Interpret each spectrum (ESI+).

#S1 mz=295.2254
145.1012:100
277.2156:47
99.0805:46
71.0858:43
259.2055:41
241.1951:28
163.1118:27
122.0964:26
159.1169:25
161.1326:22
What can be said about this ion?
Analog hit: FA 18:2;O | [M+H]+ | delta -2.0157 | -H2. Likely C18H30O3, observed as [M+H]+. Most simply two fewer hydrogens (one more ring or double bond), position undetermined. The formula is firmer than the structure. RT = 220 s.
Assigned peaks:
71.0858 C5H11+
99.0805 C6H11O+
145.1012 C11H13+
159.1169 C12H15+
161.1326 C12H17+
163.1118 C11H15O+
241.1951 C18H25+ loss of 3 H2O
259.2055 C18H27O+ loss of 2 H2O
277.2156 C18H29O2+ loss of H2O

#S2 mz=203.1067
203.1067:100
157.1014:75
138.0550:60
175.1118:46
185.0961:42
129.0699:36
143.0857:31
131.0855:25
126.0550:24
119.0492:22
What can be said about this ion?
Ion formula C13H15O2+; adduct and structure open. Estimated probability 0.99. RT = 221 s.
Assigned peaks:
119.0492 C8H7O+ loss of C5H8O
129.0699 C10H9+ loss of C3H6O2
131.0855 C10H11+ loss of C3H4O2
143.0857 C11H11+ loss of C2H4O2
157.1014 C12H13+ loss of CH2O2
175.1118 C12H15O+ loss of CO
185.0961 C13H13O+ loss of H2O
203.1067 precursor

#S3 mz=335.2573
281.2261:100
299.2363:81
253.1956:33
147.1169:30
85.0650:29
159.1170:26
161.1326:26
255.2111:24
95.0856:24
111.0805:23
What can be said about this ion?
Ion formula C21H35O3+; adduct and structure open. Class: Steroids and steroid derivatives. Estimated probability 1.00. RT = 222 s.
Assigned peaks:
85.0650 C5H9O+
95.0856 C7H11+
111.0805 C7H11O+
147.1169 C11H15+
159.1170 C12H15+
161.1326 C12H17+
253.1956 C19H25+ loss of C2H10O3
255.2111 C19H27+ loss of C2H8O3
281.2261 C21H29+ loss of 3 H2O
299.2363 C21H31O+ loss of 2 H2O

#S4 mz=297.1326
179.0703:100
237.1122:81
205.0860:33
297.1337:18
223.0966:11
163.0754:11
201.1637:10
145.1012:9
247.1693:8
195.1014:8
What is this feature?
Ion C15H21O6+, likely [M+H]+ of C15H20O6; structure open. Estimated probability 0.80. RT = 223 s.
Assigned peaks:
145.1012 C11H13+
163.0754 C10H11O2+
179.0703 C10H11O3+
195.1014 C11H15O3+
205.0860 C12H13O3+ loss of C3H8O3
223.0966 C12H15O4+ loss of C3H6O2
237.1122 C13H17O4+ loss of C2H4O2
297.1337 precursor

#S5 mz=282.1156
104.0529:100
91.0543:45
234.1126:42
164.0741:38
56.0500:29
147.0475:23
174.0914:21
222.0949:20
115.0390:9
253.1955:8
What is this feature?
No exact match. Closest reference: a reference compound, CSCCC(NC(=O)Cc1ccccc1)C(=O)O ([M+H]+ 268.1002), shifted by +14.0157 (+CH2). Ion C14H20NO3S+, neutral C14H19NO3S. Treat the relationship as a lead only. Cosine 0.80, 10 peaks. RT = 223 s.
Assigned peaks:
56.0500 C3H6N+
91.0543 C7H7+
104.0529 C4H10NS+
147.0475 C6H11O2S+
164.0741 C6H14NO2S+
174.0914 C11H12NO+
222.0949 C12H16NOS+ loss of C2H4O2
234.1126 C13H16NO3+ loss of CH4S

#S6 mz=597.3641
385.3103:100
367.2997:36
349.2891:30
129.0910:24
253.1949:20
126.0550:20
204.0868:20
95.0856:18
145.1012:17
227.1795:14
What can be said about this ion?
Ion formula C32H53O10+; adduct and structure open. Class: Steroids and steroid derivatives. Estimated probability 1.00. RT = 226 s.
Assigned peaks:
95.0856 C7H11+
129.0910 C7H13O2+
145.1012 C11H13+
227.1795 C17H23+
253.1949 C19H25+
367.2997 C26H39O+
385.3103 C26H41O2+

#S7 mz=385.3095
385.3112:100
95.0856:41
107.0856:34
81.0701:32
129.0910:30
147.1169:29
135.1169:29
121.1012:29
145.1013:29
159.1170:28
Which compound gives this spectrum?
Level 3: related to the [M+H-H2O]+ ion of 24-oxocholesterol (LMST01010133), CC(C)C(=O)CCC(C)C1CCC2C3CC=C4CC(O)CCC4(C)C3CCC12C, with +O -CH2 (+1.9793 Da). Ion formula C26H41O2+. The formula is firmer than the structure. Co-elutes with S6, which gives this ion as a fragment: possibly formed in the source. RT = 227 s.
Assigned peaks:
81.0701 C6H9+
95.0856 C7H11+
107.0856 C8H11+
121.1012 C9H13+
129.0910 C7H13O2+
135.1169 C10H15+
145.1013 C11H13+
147.1169 C11H15+
159.1170 C12H15+
385.3112 precursor

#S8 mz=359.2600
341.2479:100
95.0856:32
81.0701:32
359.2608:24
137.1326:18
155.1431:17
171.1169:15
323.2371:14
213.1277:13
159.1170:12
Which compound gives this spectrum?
Ion formula C23H35O3+; adduct and structure open. Estimated probability 0.99. RT = 236 s.
Assigned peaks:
81.0701 C6H9+
95.0856 C7H11+
137.1326 C10H17+
155.1431 C10H19O+
159.1170 C12H15+
171.1169 C13H15+
213.1277 C15H17O+
323.2371 C23H31O+ loss of 2 H2O
341.2479 C23H33O2+ loss of H2O
359.2608 precursor

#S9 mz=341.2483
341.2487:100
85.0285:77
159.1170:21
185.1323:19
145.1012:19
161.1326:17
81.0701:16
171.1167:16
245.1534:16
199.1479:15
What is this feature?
Best ion formula, uncertain: C23H33O2+. Estimated probability 0.74. May be an in-source fragment of S8. RT = 236 s.
Assigned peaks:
81.0701 C6H9+
85.0285 C4H5O2+
145.1012 C11H13+
159.1170 C12H15+
161.1326 C12H17+
171.1167 C13H15+
185.1323 C14H17+
199.1479 C15H19+
245.1534 C16H21O2+ loss of C7H12
341.2487 precursor

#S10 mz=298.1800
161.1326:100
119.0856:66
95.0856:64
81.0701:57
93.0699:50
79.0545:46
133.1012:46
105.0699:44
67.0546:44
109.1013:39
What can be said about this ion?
Formula only (level 4): ion C19H24NO2+; adduct uncertain. RT = 239 s.
Assigned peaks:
67.0546 C5H7+
79.0545 C6H7+
81.0701 C6H9+
93.0699 C7H9+
95.0856 C7H11+
105.0699 C8H9+
109.1013 C8H13+
119.0856 C9H11+
133.1012 C10H13+
161.1326 C12H17+

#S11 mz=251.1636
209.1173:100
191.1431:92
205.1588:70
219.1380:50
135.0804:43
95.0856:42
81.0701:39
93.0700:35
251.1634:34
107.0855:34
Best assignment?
Level 3: related to the [M+H]+ ion of 7alpha-Hydroxydehydrocostus lactone, C=C1CCC2(O)C(=C)C(=O)OC2C2C(=C)CCC12, with +H4 (+4.0313 Da). So [M+H]+ of C15H22O3. Treat the relationship as a lead only. RT = 241 s.
Assigned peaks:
81.0701 C6H9+
93.0700 C7H9+
95.0856 C7H11+
107.0855 C8H11+
135.0804 C9H11O+
191.1431 C13H19O+ loss of C2H4O2
205.1588 C14H21O+ loss of CH2O2
219.1380 C14H19O2+ loss of CH4O
251.1634 precursor

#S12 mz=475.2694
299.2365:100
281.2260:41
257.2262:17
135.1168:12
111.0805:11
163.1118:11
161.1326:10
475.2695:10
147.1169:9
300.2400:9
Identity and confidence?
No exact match. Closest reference: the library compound, CC(CC(=O)O)C1CCC2C3C(O)CC4CC(OC5OC(C(=O)O)C(O)C(O)C5O)CCC4(C)C3CCC12C ([M+H-2H2O]+ 519.2952), shifted by -44.0262 (-C2H4O). Ion formula C27H39O7+. The formula is firmer than the structure. RT = 243 s.
Assigned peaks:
135.1168 C10H15+
147.1169 C11H15+
161.1326 C12H17+
163.1118 C11H15O+
281.2260 C21H29+
299.2365 C21H31O+
475.2695 precursor

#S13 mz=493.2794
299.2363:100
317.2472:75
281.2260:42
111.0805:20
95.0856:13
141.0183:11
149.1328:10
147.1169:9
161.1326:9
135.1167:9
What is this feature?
Ion C27H41O8+, likely [M+H]+ of C27H40O8; structure open. Class: Steroids and steroid derivatives. Estimated probability 0.70. RT = 244 s.
Assigned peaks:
95.0856 C7H11+
111.0805 C7H11O+
135.1167 C10H15+
141.0183 C6H5O4+
147.1169 C11H15+
149.1328 C11H17+
161.1326 C12H17+
281.2260 C21H29+
299.2363 C21H31O+
317.2472 C21H33O2+

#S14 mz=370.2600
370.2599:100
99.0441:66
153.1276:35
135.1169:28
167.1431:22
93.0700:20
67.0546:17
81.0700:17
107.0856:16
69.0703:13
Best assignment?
Ion formula C20H36NO5+; adduct and structure open. Estimated probability 1.00. RT = 246 s.
Assigned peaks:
67.0546 C5H7+
69.0703 C5H9+
81.0700 C6H9+
93.0700 C7H9+
99.0441 C5H7O2+
107.0856 C8H11+
135.1169 C10H15+
153.1276 C10H17O+
167.1431 C11H19O+
370.2599 precursor

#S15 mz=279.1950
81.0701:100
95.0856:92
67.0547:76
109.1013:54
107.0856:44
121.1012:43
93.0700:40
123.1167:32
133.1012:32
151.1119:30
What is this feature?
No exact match. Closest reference: FA 17:2;O ([M+H-H2O]+ 265.2162), shifted by +13.9793 (+O -H2). Ion formula C17H27O3+. Most simply CH2 oxidized to a carbonyl, position undetermined. The scaffold is a hypothesis. RT = 254 s.
Assigned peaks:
67.0547 C5H7+
81.0701 C6H9+
93.0700 C7H9+
95.0856 C7H11+
107.0856 C8H11+
109.1013 C8H13+
121.1012 C9H13+
123.1167 C9H15+
133.1012 C10H13+
151.1119 C10H15O+

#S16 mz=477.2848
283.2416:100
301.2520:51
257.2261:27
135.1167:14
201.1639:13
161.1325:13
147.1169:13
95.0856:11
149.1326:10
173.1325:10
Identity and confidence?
Best ion formula, uncertain: C27H41O7+. Class: Steroids and steroid derivatives. Estimated probability 0.72. RT = 257 s.
Assigned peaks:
95.0856 C7H11+
135.1167 C10H15+
147.1169 C11H15+
149.1326 C11H17+
161.1325 C12H17+
173.1325 C13H17+
201.1639 C15H21+
257.2261 C19H29+
283.2416 C21H31+
301.2520 C21H33O+

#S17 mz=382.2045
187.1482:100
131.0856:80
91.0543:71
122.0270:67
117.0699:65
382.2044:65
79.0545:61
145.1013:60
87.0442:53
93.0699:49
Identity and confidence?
Ion C20H32NO4S+, likely [M+H]+ of C20H31NO4S; structure open. Class: Carboxylic acids and derivatives. Estimated probability 0.78. RT = 258 s.
Assigned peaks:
79.0545 C6H7+
87.0442 C4H7O2+
91.0543 C7H7+
93.0699 C7H9+
117.0699 C9H9+
122.0270 C3H8NO2S+
131.0856 C10H11+
145.1013 C11H13+
187.1482 C14H19+
382.2044 precursor

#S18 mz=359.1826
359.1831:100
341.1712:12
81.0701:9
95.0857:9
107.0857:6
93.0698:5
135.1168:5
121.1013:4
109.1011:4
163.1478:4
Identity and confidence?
Ion C19H28NaO5+, likely [M+Na]+ of C19H28O5; structure open. Estimated probability 0.91. RT = 259 s.
Assigned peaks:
81.0701 C6H9+
93.0698 C7H9+
95.0857 C7H11+
107.0857 C8H11+
109.1011 C8H13+
121.1013 C9H13+
135.1168 C10H15+
163.1478 C12H19+
341.1712 C19H26NaO4+ loss of H2O
359.1831 precursor

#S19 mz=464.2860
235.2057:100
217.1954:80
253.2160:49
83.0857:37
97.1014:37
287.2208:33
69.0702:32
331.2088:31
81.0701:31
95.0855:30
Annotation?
Ion C22H42NO9+, likely [M+NH4]+ of C22H38O9; structure open. Estimated probability 0.91. RT = 260 s.
Assigned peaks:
69.0702 C5H9+
81.0701 C6H9+
83.0857 C6H11+
95.0855 C7H11+
97.1014 C7H13+
217.1954 C16H25+
235.2057 C16H27O+
253.2160 C16H29O2+
287.2208 C16H31O4+

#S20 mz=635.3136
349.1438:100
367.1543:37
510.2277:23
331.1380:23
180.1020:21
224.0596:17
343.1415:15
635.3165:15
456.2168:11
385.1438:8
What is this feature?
No confident match or formula. RT = 270 s

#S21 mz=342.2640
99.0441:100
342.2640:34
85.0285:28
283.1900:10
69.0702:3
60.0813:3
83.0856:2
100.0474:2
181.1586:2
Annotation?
Ion formula C19H36NO4+; adduct and structure open. Class: Fatty Acyls. Estimated probability 0.99. RT = 272 s.
Assigned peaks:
85.0285 C4H5O2+
99.0441 C5H7O2+
283.1900 C16H27O4+ loss of C3H9N
342.2640 precursor

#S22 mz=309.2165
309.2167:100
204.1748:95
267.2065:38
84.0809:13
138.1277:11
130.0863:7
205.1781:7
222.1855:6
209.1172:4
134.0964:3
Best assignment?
Ion C17H29N2O3+, likely [M+H]+ of C17H28N2O3; structure open. Class: Carboxylic acids and derivatives. Estimated probability 0.93. RT = 275 s.
Assigned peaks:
84.0809 C5H10N+
130.0863 C6H12NO2+
138.1277 C9H16N+
204.1748 C14H22N+
222.1855 C14H24NO+ loss of C3H5NO2
267.2065 C15H27N2O2+ loss of C2H2O
309.2167 precursor
Candidates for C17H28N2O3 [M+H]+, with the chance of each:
CCCCCc1cccn1CCCCC(NC(C)=O)C(=O)O (in silico): 13%
none of these: 87%

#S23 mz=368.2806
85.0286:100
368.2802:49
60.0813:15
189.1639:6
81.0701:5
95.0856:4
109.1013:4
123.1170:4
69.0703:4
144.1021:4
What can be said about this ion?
Ion formula C21H38NO4+; adduct and structure open. Class: Fatty Acyls. Estimated probability 1.00. RT = 282 s.
Assigned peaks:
60.0813 C3H10N+
81.0701 C6H9+
85.0286 C4H5O2+
95.0856 C7H11+
189.1639 C14H21+
368.2802 precursor

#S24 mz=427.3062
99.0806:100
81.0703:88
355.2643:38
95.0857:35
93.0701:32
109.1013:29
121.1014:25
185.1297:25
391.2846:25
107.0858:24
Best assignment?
Ion C24H43O6+, likely [M+H]+ of C24H42O6; structure open. Estimated probability 0.75. RT = 287 s.
Assigned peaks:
81.0703 C6H9+
93.0701 C7H9+
95.0857 C7H11+
99.0806 C6H11O+
107.0858 C8H11+
109.1013 C8H13+
121.1014 C9H13+
355.2643 C24H35O2+ loss of H8O4
391.2846 C24H39O4+ loss of 2 H2O

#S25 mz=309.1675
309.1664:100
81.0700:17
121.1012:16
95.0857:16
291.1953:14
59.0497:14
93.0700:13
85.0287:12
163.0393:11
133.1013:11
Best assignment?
Ion formula C15H26NaO5+; adduct and structure open. Another ion of the same compound would help confirm this. Estimated probability 0.93. RT = 287 s.
Assigned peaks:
59.0497 C3H7O+
81.0700 C6H9+
85.0287 C4H5O2+
93.0700 C7H9+
95.0857 C7H11+
121.1012 C9H13+
133.1013 C10H13+
309.1664 precursor

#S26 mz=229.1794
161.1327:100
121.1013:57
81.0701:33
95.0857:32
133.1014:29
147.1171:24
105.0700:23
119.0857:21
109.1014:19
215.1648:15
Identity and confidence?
Ion C13H25O3+, likely [M+H]+ of C13H24O3; structure open. Estimated probability 0.96. RT = 294 s.
Assigned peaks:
81.0701 C6H9+
95.0857 C7H11+
105.0700 C8H9+
109.1014 C8H13+
119.0857 C9H11+
121.1013 C9H13+
133.1014 C10H13+ loss of C3H12O3
147.1171 C11H15+ loss of C2H10O3
161.1327 C12H17+ loss of CH8O3
215.1648 C12H23O3+ loss of CH2
Candidates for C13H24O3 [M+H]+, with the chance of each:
methyl 11-oxododecanoate, COC(=O)CCCCCCCCCC(C)=O: 34%
none of these: 66%

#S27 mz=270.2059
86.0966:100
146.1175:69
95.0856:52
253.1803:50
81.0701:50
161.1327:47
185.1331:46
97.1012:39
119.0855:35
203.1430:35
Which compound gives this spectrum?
Ion formula C15H28NO3+; adduct and structure open. Estimated probability 0.99. RT = 295 s.
Assigned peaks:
81.0701 C6H9+
95.0856 C7H11+
97.1012 C7H13+
119.0855 C9H11+
161.1327 C12H17+
185.1331 C14H17+ loss of CH11NO3
203.1430 C14H19O+ loss of CH9NO2
253.1803 C15H25O3+ loss of NH3

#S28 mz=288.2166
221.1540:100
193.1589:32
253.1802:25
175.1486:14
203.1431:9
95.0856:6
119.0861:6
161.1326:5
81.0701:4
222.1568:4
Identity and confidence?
Ion formula C15H30NO4+; adduct and structure open. Estimated probability 1.00. RT = 301 s.
Assigned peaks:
81.0701 C6H9+
95.0856 C7H11+
119.0861 C9H11+
161.1326 C12H17+
175.1486 C13H19+
193.1589 C13H21O+ loss of C2H9NO3
203.1431 C14H19O+ loss of CH11NO3
221.1540 C14H21O2+ loss of CH9NO2
253.1802 C15H25O3+ loss of H2O + NH3

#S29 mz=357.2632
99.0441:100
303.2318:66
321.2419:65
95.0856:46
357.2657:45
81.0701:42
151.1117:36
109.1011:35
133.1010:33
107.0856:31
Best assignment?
Ion formula C20H37O5+; adduct and structure open. Estimated probability 1.00. RT = 302 s.
Assigned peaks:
81.0701 C6H9+
95.0856 C7H11+
99.0441 C5H7O2+
107.0856 C8H11+
109.1011 C8H13+
133.1010 C10H13+
151.1117 C10H15O+
303.2318 C20H31O2+ loss of 3 H2O
321.2419 C20H33O3+ loss of 2 H2O
357.2657 precursor

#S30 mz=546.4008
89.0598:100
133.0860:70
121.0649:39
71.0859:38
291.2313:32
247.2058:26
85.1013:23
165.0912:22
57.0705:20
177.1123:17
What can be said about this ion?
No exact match. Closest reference: Nonoxynol-9, CCCCCCCCCc1ccc(OCCOCCOCCOCCOCCOCCOCCOCCOCCO)cc1 ([M+NH4]+ 634.4525), shifted by -88.0524 (-C4H8O2). Likely C29H52O8, observed as [M+NH4]+. RT = 324 s.
Assigned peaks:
57.0705 C4H9+
71.0859 C5H11+
85.1013 C6H13+
121.0649 C8H9O+
165.0912 C10H13O2+
247.2058 C17H27O+
291.2313 C19H31O2+

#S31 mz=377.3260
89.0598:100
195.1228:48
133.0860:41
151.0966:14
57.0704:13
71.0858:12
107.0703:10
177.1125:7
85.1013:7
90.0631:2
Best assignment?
Ion formula C21H45O5+; adduct and structure open. Class: Organooxygen compounds. Estimated probability 1.00. RT = 335 s.
Assigned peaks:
57.0704 C4H9+
71.0858 C5H11+
85.1013 C6H13+
107.0703 C4H11O3+
151.0966 C6H15O4+
195.1228 C8H19O5+

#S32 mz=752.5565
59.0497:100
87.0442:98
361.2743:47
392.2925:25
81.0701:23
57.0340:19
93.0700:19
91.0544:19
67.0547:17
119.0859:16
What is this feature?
Ion formula C43H79NO7P+; adduct and structure open. Class: Glycerophospholipids. Estimated probability 0.93. RT = 355 s.
Assigned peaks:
57.0340 C3H5O+
59.0497 C3H7O+
67.0547 C5H7+
81.0701 C6H9+
87.0442 C4H7O2+
91.0544 C7H7+
93.0700 C7H9+
119.0859 C9H11+
361.2743 C23H37O3+
392.2925 C20H43NO4P+

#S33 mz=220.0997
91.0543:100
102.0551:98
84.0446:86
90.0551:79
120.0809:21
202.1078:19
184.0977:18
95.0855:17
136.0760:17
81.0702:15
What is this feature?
Formula C9H17NO3S ([M+H]+), rings plus double bonds: 2. No structure assigned. RT = 540 s.
Assigned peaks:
81.0702 C6H9+
84.0446 C4H6NO+
90.0551 C3H8NO2+
91.0543 C7H7+
95.0855 C7H11+
102.0551 C4H8NO2+
120.0809 C8H10N+
136.0760 C8H10NO+ loss of CH8O2S
184.0977 C9H14NO3+ loss of H4S

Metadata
Organism: Homo sapiens
Instrument: Q Exactive
Preparation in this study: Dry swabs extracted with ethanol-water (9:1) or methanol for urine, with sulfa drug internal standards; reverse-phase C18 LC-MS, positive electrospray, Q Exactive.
Clinical group: healthy
Material: urine
Extract: methanol
Method: C18 positive ESI, Q Exactive
Study: Amerindians UrbanizationGradient
Keywords: feces, urine, skin, urban
MassIVE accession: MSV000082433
